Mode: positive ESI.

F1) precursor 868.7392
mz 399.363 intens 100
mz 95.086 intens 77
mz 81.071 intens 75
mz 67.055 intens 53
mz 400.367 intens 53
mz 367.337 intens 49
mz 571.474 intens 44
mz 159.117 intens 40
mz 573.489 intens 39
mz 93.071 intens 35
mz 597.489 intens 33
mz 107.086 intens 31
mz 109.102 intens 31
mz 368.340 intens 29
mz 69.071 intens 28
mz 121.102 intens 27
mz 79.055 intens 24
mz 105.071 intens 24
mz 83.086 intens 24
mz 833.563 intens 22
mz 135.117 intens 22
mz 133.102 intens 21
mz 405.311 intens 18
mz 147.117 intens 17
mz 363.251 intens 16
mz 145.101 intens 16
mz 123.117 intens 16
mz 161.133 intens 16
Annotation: [M+NH4]+ of TG 52:6, C55H94O6 (rule-based lipid annotation). Retention 932 s.
Peak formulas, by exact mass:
m/z 597.489 C39H65O4+
m/z 573.489 C37H65O4+
m/z 571.474 C37H63O4+
m/z 399.363 C28H47O+
m/z 367.337 C27H43+
m/z 161.133 C12H17+
m/z 159.117 C12H15+
m/z 147.117 C11H15+
m/z 145.101 C11H13+
m/z 135.117 C10H15+
m/z 133.102 C10H13+
m/z 123.117 C9H15+
m/z 121.102 C9H13+
m/z 109.102 C8H13+
m/z 107.086 C8H11+
m/z 105.071 C8H9+
m/z 95.086 C7H11+
m/z 93.071 C7H9+
m/z 83.086 C6H11+
m/z 81.071 C6H9+
m/z 79.055 C6H7+
m/z 69.071 C5H9+
m/z 67.055 C5H7+

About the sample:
Sample origin: Homo sapiens
Acquired on: Q-Exactive
Study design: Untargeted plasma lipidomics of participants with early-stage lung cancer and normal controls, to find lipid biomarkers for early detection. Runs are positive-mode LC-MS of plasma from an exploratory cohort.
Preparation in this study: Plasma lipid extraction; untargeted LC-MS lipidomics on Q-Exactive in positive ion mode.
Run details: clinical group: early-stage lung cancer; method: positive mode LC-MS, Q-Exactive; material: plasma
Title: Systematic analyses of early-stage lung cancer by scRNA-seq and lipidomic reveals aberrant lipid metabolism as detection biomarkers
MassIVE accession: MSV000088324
